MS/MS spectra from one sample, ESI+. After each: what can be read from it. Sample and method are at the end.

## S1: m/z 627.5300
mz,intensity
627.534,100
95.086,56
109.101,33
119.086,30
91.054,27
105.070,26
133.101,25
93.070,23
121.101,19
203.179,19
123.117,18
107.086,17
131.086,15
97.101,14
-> Fragment formulas: 119.086 C9H11+, 109.101 C8H13+, 95.086 C7H11+. Ion C41H71O4+, likely [M+H-H2O]+ of C41H72O5; structure open. Class: Glycerolipids. It comes off at 2852 s.

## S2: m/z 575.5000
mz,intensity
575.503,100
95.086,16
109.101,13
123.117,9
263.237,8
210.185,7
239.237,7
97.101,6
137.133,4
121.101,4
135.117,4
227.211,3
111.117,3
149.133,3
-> Main product ions: 263.237 C18H31O+, 123.117 C9H15+, 109.101 C8H13+, 95.086 C7H11+. Ion C37H67O4+, likely [M+H-H2O]+ of C37H68O5; structure open. Class: Glycerolipids. It comes off at 2862 s.

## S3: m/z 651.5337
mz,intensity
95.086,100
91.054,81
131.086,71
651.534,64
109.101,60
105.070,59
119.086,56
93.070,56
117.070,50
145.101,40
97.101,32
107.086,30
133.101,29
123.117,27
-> Ion C43H71O4+, likely [M+H-H2O]+ of C43H72O5; structure open. Class: Glycerolipids. It comes off at 2888 s.

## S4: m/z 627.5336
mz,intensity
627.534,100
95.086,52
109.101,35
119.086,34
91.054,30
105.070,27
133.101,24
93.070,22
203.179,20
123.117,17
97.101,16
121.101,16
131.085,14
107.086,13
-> Main product ions: 119.086 C9H11+, 109.101 C8H13+, 95.086 C7H11+. Ion C41H71O4+, likely [M+H-H2O]+ of C41H72O5; structure open. It comes off at 2914 s.

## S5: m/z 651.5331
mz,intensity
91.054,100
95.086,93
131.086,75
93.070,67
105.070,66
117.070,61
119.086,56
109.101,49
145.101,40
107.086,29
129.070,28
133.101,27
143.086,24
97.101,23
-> Main product ions: 131.086 C10H11+, 117.070 C9H9+, 105.070 C8H9+, 95.086 C7H11+, 93.070 C7H9+, 91.054 C7H7+. Ion C43H71O4+, likely [M+H-H2O]+ of C43H72O5; structure open. Class: Glycerolipids. It comes off at 2950 s.

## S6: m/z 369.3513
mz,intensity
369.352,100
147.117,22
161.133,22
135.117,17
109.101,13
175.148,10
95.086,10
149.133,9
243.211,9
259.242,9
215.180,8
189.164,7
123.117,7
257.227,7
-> Assigned ions: 175.148 C13H19+, 161.133 C12H17+, 147.117 C11H15+, 135.117 C10H15+, 109.101 C8H13+, 95.086 C7H11+. Composition C27H45+; not identified further. Class: Steroids and steroid derivatives. May be an in-source fragment. It comes off at 3046 s.

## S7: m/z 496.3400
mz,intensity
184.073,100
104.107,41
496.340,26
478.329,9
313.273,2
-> Fragments: 184.073 C5H15NO4P+, 104.107 C5H14NO+. Fragments are those of a lysophosphatidylcholine. Mass fits LPC 16:0, C24H50NO7P, as [M+H]+. Branching and the place of the chain on the backbone are not determined. It comes off at 3048 s.

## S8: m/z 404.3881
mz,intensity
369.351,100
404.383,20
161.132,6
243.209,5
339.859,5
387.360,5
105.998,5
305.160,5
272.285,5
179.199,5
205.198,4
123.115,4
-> Fragment formulas: 369.351 C27H45+, 161.132 C12H17+. Composition C27H50NO+; not identified further. Class: Steroids and steroid derivatives. It comes off at 3050 s.

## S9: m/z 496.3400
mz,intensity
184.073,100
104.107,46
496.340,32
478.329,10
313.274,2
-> Assigned ions: 478.329 C24H49NO6P+, 184.073 C5H15NO4P+, 104.107 C5H14NO+. LPC 16:0, C24H50NO7P, [M+H]+; lysophosphatidylcholine by its class-specific fragments. Branching and the place of the chain on the backbone are not determined. It comes off at 3112 s.

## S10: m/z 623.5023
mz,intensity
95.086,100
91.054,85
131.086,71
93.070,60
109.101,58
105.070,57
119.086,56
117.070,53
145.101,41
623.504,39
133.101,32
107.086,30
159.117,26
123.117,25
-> Ion C41H67O4+, likely [M+H-H2O]+ of C41H68O5; structure open. Class: Glycerolipids. It comes off at 3143 s.

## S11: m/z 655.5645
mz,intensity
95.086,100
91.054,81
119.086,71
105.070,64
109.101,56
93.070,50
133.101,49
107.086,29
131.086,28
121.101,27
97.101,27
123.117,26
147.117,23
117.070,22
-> Assigned ions: 119.086 C9H11+, 109.101 C8H13+, 105.070 C8H9+, 95.086 C7H11+, 93.070 C7H9+, 91.054 C7H7+. Ion C43H75O4+, likely [M+H-H2O]+ of C43H76O5; structure open. Class: Glycerolipids. It comes off at 3157 s.

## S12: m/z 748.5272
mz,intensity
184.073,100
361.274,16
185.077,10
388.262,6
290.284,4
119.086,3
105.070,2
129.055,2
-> Tentative composition C43H75NO7P+. It comes off at 3167 s.

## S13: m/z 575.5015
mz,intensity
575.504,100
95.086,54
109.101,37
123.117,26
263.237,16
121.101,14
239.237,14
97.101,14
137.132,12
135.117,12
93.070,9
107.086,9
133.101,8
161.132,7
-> Ion C37H67O4+, likely [M+H-H2O]+ of C37H68O5; structure open. Class: Glycerolipids. It comes off at 3199 s.

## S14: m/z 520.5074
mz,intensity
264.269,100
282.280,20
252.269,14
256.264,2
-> [M+H-H2O]+ of Cer 18:1;O2/16:0, C34H67NO3 (rule-based lipid annotation). It comes off at 3328 s.

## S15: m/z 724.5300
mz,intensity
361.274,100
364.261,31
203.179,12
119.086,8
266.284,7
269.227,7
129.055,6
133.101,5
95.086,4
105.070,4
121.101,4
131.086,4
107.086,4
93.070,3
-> Composition C41H75NO7P+; not identified further. Class: Glycerophospholipids. It comes off at 3338 s.

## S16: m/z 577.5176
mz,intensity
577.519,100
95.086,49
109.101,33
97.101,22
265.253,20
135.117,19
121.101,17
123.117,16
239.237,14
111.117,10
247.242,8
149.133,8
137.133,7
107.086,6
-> Assigned ions: 109.101 C8H13+, 95.086 C7H11+. Composition C37H69O4+; not identified further. Class: Glycerolipids. It comes off at 3352 s.

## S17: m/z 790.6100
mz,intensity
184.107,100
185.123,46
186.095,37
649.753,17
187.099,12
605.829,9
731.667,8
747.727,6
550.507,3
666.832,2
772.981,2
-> No annotation. It comes off at 3368 s.

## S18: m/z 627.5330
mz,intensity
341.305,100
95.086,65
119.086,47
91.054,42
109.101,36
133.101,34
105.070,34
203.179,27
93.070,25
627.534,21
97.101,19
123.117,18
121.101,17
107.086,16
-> Peaks explained: 341.305 C21H41O3+, 119.086 C9H11+, 95.086 C7H11+. Ion C41H71O4+, likely [M+H-H2O]+ of C41H72O5; structure open. Class: Glycerolipids. It comes off at 3382 s.

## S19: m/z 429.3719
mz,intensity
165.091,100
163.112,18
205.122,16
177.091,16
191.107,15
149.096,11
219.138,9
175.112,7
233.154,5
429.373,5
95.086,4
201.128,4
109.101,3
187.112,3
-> Composition C29H49O2+; not identified further. Class: Prenol lipids. It comes off at 3385 s.

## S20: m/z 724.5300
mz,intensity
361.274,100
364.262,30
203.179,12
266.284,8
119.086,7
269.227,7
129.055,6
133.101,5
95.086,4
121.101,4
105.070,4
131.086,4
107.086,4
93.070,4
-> Composition C41H75NO7P+; not identified further. Class: Glycerophospholipids. It comes off at 3395 s.

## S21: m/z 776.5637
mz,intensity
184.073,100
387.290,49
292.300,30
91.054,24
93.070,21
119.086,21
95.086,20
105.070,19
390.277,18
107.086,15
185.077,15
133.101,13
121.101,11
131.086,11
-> Composition C45H79NO7P+; not identified further. It comes off at 3398 s.

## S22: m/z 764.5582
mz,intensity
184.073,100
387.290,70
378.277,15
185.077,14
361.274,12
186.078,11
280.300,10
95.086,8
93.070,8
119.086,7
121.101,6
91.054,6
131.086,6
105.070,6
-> ether phosphatidylcholine; PC O-36:6; C44H78NO7P; [M+H]+. It comes off at 3420 s.

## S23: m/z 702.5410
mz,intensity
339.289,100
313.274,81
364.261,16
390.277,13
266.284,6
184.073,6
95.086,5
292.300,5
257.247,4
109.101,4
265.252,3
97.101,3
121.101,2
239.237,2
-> Composition C39H77NO7P+; not identified further. Class: Glycerophospholipids. It comes off at 3439 s.

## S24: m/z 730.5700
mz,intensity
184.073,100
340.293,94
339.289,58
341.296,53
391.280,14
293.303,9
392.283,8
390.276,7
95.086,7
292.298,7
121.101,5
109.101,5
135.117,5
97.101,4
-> The ion is best explained as C41H81NO7P+. It comes off at 3467 s.

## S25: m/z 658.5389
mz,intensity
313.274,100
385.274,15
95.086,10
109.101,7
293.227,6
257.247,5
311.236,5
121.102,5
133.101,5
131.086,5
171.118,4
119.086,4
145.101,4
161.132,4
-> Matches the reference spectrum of DG 16:0_22:6: C41H68O5, ion [M+NH4]+. It comes off at 3474 s.

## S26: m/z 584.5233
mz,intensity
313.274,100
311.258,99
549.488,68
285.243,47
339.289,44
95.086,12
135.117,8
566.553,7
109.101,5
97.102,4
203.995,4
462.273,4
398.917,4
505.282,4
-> diacylglycerol; DG 32:1; C35H66O5; [M+NH4]+. It comes off at 3485 s.

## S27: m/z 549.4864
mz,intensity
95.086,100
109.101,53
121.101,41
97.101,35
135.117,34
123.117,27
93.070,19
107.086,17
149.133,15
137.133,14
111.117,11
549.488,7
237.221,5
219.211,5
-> Ion C35H65O4+, likely [M+H-H2O]+ of C35H66O5; structure open. Class: Glycerolipids. It comes off at 3488 s.

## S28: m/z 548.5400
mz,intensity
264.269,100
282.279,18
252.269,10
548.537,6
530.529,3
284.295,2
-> [M+H-H2O]+ of Cer 18:1;O2/18:0, C36H71NO3 (rule-based lipid annotation). It comes off at 3503 s.

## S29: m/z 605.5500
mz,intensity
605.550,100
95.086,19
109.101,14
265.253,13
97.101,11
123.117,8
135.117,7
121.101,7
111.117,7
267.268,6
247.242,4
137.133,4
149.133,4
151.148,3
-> Ion C39H73O4+, likely [M+H-H2O]+ of C39H74O5; structure open. Class: Glycerolipids. It comes off at 3510 s.

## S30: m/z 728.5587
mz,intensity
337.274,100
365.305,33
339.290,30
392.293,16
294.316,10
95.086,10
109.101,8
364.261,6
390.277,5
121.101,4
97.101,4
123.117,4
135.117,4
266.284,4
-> Ion C41H79NO7P+, likely [M+H]+ of C41H78NO7P; structure open. Class: Glycerophospholipids. It comes off at 3519 s.

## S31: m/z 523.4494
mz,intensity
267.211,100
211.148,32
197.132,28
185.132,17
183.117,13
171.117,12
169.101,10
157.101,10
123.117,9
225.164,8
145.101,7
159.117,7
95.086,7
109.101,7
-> Composition C36H59O2+; not identified further. It comes off at 3522 s.
Candidates, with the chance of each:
  CCCCCCCCCCCCCCCC(=O)OCC=C(C)C=CC=C(C)C#CC1=C(C)CCCC1(C)C as [M+H]+ (in silico), p=0.07
  CCCCCCCCCCCCCCCC(=O)OCC=C(C)C(O)C#CC(C)=CCC1=C(C)CCCC1(C)C as [M+H-H2O]+, p=0.03
  none of these, p=0.90

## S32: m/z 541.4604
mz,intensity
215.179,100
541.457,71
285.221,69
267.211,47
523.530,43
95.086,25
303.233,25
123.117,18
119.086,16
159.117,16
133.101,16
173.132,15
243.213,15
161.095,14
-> Main product ions: 285.221 C20H29O+, 267.211 C20H27+, 215.179 C16H23+. Composition C36H61O3+; not identified further. It comes off at 3524 s.

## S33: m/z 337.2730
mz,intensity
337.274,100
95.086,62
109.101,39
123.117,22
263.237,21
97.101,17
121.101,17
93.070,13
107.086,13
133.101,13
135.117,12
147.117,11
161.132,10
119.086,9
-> Composition C21H37O3+; not identified further. May be an in-source fragment. It comes off at 3527 s.

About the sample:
Organism or sample type: Mus musculus; MERS coronavirus
Mass spectrometer: LTQ Orbitrap Velos
Preparation in this study: MPLEx chloroform/methanol extraction of lung homogenate; lipid (organic) phase analysed by LC-MS/MS on an LTQ Orbitrap Velos, positive mode, HSS T3 column.
Time: day 2
Method: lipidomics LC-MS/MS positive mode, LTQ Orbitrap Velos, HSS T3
Treatment: icMERS-CoV MA1 infection, 5x10^4 pfu
Material: lung
Dose: 5x10^4 pfu
Strain: C57BL/6J-hDPP4
Dataset: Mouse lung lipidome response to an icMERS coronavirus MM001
